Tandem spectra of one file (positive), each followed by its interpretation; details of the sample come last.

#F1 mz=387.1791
(105.0705, 100) <C8H9+>
(119.0490, 6) <C8H7O+>
(121.0647, 13) <C8H9O+>
(267.1242, 5) <C14H19O5+>
(281.1034, 5) <C14H17O6+>
(346.0148, 6)
(355.2622, 28)
(373.1785, 5)
(373.2170, 18)
(373.2694, 17)
(373.2815, 6)
(387.1808, 90) <C22H27O6+ (precursor)>
Assignment: Ion C22H27O6+, likely [M+H]+ of C22H26O6; structure open. (p = 0.91). Retention 0.5 min.
Ranked candidates for C22H26O6 [M+H]+: Cc1ccc(C2OC3COC(c4ccc(C)cc4)OC3C(C(O)CO)O2)cc1, p=0.33 | Cc1ccc(COC2OC3COC(c4ccc(C)cc4)OC3C(O)C2O)cc1, p=0.10 | Cc1ccccc1C1OC2COC(c3ccccc3C)OC2C(C(O)CO)O1, p=0.05 | Cc1ccc(C2OCC(C(O)C(O)C3COC(c4ccc(C)cc4)O3)O2)cc1, p=0.04 | Cc1ccc(C2OCC(C3OC(c4ccc(C)cc4)OC3C(O)CO)O2)cc1, p=0.04 | not listed, p=0.44

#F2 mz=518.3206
(104.1076, 3) <C5H14NO+>
(146.9814, 7) <C2H5NaO4P+>
(313.2737, 10) <C19H37O3+>
(459.2484, 48) <C21H41NaO7P+>
(518.3212, 100) <C24H50NNaO7P+ (precursor)>
Assignment: Ion formula C24H50NNaO7P+; adduct and structure open. Class: Glycerophospholipids. (p = 1.00). Retention 1.5 min.

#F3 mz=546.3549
(104.1080, 5) <C5H14NO+>
(184.0735, 32) <C5H15NO4P+>
(522.3523, 2)
(528.3444, 10) <C28H51NO6P+>
(546.3540, 100) <C28H53NO7P+ (precursor)>
Assignment: Level 3: LPC 20:3 | C28H52NO7P | [M+H]+. Double-bond position and branching are not determined. Retention 1.6 min.

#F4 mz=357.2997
(123.1166, 5) <C9H15+>
(163.1437, 5)
(247.2396, 6)
(265.2558, 21)
(314.9818, 8)
(325.1890, 13)
(325.2721, 100) <C20H37O3+>
(325.3228, 8)
(339.2926, 11)
(340.3631, 24)
(357.3009, 20) <C21H41O4+ (precursor)>
Assignment: Ion formula C21H41O4+; adduct and structure open. (p = 0.94). Retention 2.9 min.

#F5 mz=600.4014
(104.1059, 2)
(133.0653, 3) <C9H9O+>
(133.0849, 2)
(146.9819, 1) <C2H5NaO4P+>
(177.0906, 29) <C11H13O2+>
(395.3579, 2)
(415.2433, 7)
(429.2402, 11) <C20H39NaO6P+>
(429.3176, 1)
(541.3254, 28) <C27H51NaO7P+>
(583.4462, 2)
(600.3980, 100) <C30H60NNaO7P+ (precursor)>
Assignment: [M+Na]+ of LPC 22:1, C30H60NO7P. (p = 0.90). Retention 3.5 min.

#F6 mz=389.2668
(131.0853, 5) <C10H11+>
(133.1013, 5) <C10H13+>
(145.1022, 5) <C11H13+>
(147.1165, 7) <C11H15+>
(157.1014, 5) <C12H13+>
(159.1169, 13) <C12H15+>
(199.1489, 6) <C15H19+>
(253.1951, 22) <C19H25+>
(254.2037, 8)
(271.2045, 6) <C19H27O+>
(293.2272, 5) <C22H29+>
(307.2434, 7) <C23H31+>
(335.2381, 11) <C24H31O+>
(353.2483, 65) <C24H33O2+>
(371.2590, 91) <C24H35O3+>
(389.2691, 100) <C24H37O4+ (precursor)>
Assignment: Ion formula C24H37O4+; adduct and structure open. Class: Steroids and steroid derivatives. (p = 1.00). Retention 4.8 min.

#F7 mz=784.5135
(184.0731, 10)
(313.2742, 11) <C19H37O3+>
(540.4756, 9)
(575.5010, 8) <C37H67O4+>
(599.5046, 100) <C39H67O4+>
(664.4631, 12)
(702.5568, 5)
(723.5393, 30)
(760.5831, 24)
(784.5115, 86) <C42H75NO10P+ (precursor)>
Assignment: Fragments are those of a phosphatidylserine. Mass fits PS 36:4, C42H74NO10P, as [M+H]+. Sum composition; the individual chains are not resolved. Retention 5.3 min.

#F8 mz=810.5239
(184.0724, 15)
(339.2907, 9) <C21H39O3+>
(540.4729, 8)
(625.5184, 100)
(664.4689, 10) <C38H67NO6P+>
(711.4936, 7) <C40H72O8P+>
(723.5411, 35)
(740.5419, 43)
(810.5292, 65) <C44H77NO10P+ (precursor)>
Assignment: phosphatidylserine; PS 38:5; C44H76NO10P; [M+H]+. Sum composition; the individual chains are not resolved. Retention 5.5 min.

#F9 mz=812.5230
(184.0726, 13) <C5H15NO4P+>
(341.3031, 4) <C21H41O3+>
(385.2717, 3)
(627.5318, 49) <C41H71O4+>
(671.5000, 41)
(756.5538, 3)
(792.5496, 63)
(812.5262, 100) <C47H75NO8P+ (precursor)>
Assignment: The ion is best explained as C47H75NO8P+. Retention 5.9 min.

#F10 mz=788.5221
(361.2727, 6) <C23H37O3+>
(603.5326, 19) <C39H71O4+>
(647.5017, 70)
(780.5490, 7)
(788.5233, 100) <C45H75NO8P+ (precursor)>
Assignment: phosphatidylethanolamine; PE 40:8; C45H74NO8P; [M+H]+. Retention 6.0 min.

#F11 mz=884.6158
(184.0730, 17) <C5H15NO4P+>
(784.5861, 3)
(797.5842, 2) <C49H82O6P+>
(807.6330, 1)
(808.5959, 2) <C50H83NO5P+>
(809.5876, 15) <C50H82O6P+>
(867.5535, 1)
(867.6388, 4)
(881.7822, 1)
(884.6154, 100) <C52H87NO8P+ (precursor)>
Assignment: [M+H]+ of PC 44:9, C52H86NO8P (rule-based lipid annotation). Only the total of carbons and double bonds is known. Retention 6.7 min.

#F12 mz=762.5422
(125.0001, 5) <C2H6O4P+>
(184.0736, 100) <C5H15NO4P+>
(185.0763, 43)
(186.0780, 22)
(760.1493, 10)
Assignment: Lipid: PC O-36:7 (C44H76NO7P, [M+H]+). Only the total of carbons and double bonds is known. Retention 6.8 min.

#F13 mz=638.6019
(283.2632, 15) <C18H35O2+>
(311.2947, 16) <C20H39O2+>
(621.3108, 2)
(636.5657, 1)
(638.6085, 100) <C40H80NO4+ (precursor)>
Assignment: Ion formula C40H80NO4+; adduct and structure open. (p = 0.95). Retention 7.6 min.

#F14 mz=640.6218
(236.2372, 5) <C16H30N+>
(250.2520, 18) <C17H32N+>
(264.2686, 15) <C18H34N+>
(268.2644, 3) <C17H34NO+>
(282.2787, 6) <C18H36NO+>
(300.2902, 5) <C18H38NO2+>
(320.3291, 3)
(340.3581, 3) <C22H46NO+>
(529.4630, 4)
(572.5695, 5)
(590.5861, 58) <C39H76NO2+>
(604.6013, 8) <C40H78NO2+>
(605.5759, 3)
(608.3642, 2)
(608.5875, 8)
(622.6122, 47) <C40H80NO3+>
(640.6242, 100) <C40H82NO4+ (precursor)>
Assignment: Formula only (level 4): ion C40H82NO4+; adduct uncertain. Retention 8.3 min.

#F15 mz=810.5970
(184.0729, 22) <C5H15NO4P+>
(669.6152, 4)
(760.2255, 4)
(760.5826, 50) <C42H83NO8P+>
(810.6009, 100) <C46H85NO8P+ (precursor)>
Assignment: Ion C46H85NO8P+, likely [M+H]+ of C46H84NO8P; structure open. Class: Glycerophospholipids. (p = 0.97). Retention 8.6 min.

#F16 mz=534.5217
(143.0150, 1)
(143.1168, 1)
(145.0109, 2)
(149.0218, 2)
(150.0267, 2)
(151.0287, 1)
(252.2698, 2) <C17H34N+>
(264.2689, 20) <C18H34N+>
(282.2790, 3) <C18H36NO+>
(294.2799, 6) <C19H36NO+>
(330.2189, 1)
(331.2125, 2)
(393.2251, 2)
(393.2946, 4)
(516.5125, 23) <C35H66NO+>
(517.4164, 9)
(532.8262, 1)
(534.5240, 100) <C35H68NO2+ (precursor)>
Assignment: Head-group and chain ions give ceramide: Cer 18:1;O2/17:0, C35H69NO3, [M+H-H2O]+. Retention 8.6 min.

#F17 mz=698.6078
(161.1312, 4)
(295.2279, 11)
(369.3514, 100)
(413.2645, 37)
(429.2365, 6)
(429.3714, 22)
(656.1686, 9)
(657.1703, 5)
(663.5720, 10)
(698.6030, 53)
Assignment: No confident match or formula. Retention 8.6 min.

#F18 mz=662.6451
(252.2692, 4) <C17H34N+>
(264.2682, 42) <C18H34N+>
(282.2794, 7) <C18H36NO+>
(478.3882, 32)
(614.6263, 4) <C42H80NO+>
(626.6201, 5) <C43H80NO+>
(644.6328, 100) <C43H82NO2+>
(662.6413, 27) <C43H84NO3+ (precursor)>
Assignment: Level 3: Cer 18:1;O2/25:1 | C43H83NO3 | [M+H]+. Retention 8.7 min.

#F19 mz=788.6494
(184.0729, 100) <C5H15NO4P+>
(185.0755, 6)
(647.6332, 81) <C43H83O3+>
(727.5586, 12)
(737.6155, 96)
Assignment: Ion formula C45H91NO7P+; adduct and structure open. Class: Glycerophospholipids. (p = 0.99). Retention 8.9 min.

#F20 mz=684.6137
(161.0950, 2)
(203.1058, 3) <C13H15O2+>
(264.2678, 13) <C18H34N+>
(369.3515, 3) <C27H45+>
(383.3147, 8) <C23H43O4+>
(411.3450, 16) <C25H47O4+>
(439.3774, 26) <C27H51O4+>
(467.4076, 47) <C29H55O4+>
(473.3970, 4)
(495.4390, 10) <C31H59O4+>
(523.4727, 11) <C33H63O4+>
(529.4597, 10)
(551.4969, 4)
(628.6316, 4)
(646.6477, 36)
(664.6573, 8)
(684.6098, 100) <C41H82NO6+ (precursor)>
Assignment: Ion formula C41H82NO6+; adduct and structure open. Class: Glycerolipids. (p = 0.99). Retention 9.2 min.

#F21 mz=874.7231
(184.0728, 19) <C5H15NO4P+>
(579.5340, 2) <C37H71O4+>
(787.6050, 5)
(815.6343, 4)
(815.6971, 23)
(874.7269, 100) <C50H101NO8P+ (precursor)>
Assignment: [M+H]+ of PC 42:0, C50H100NO8P (rule-based lipid annotation). Retention 9.6 min.

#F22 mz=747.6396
(59.0623, 12)
(184.0734, 5)
(367.3331, 8) <C22H43N2O2+>
(369.3527, 100) <C27H45+>
(658.6483, 5)
(689.7170, 5)
(706.6119, 35) <C47H80NO3+>
(747.6382, 92) <C49H83N2O3+ (precursor)>
Assignment: Ion formula C49H83N2O3+; adduct and structure open. Another ion of the same compound would help confirm this. (p = 0.95). Retention 9.9 min.

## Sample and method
Species: Mus musculus
Study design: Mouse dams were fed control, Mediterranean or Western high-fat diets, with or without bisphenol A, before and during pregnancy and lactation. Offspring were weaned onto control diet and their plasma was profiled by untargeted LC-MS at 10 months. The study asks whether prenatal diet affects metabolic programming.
This injection: treatment: maternal Mediterranean diet plus BPA; time: 10 months; material: plasma
Data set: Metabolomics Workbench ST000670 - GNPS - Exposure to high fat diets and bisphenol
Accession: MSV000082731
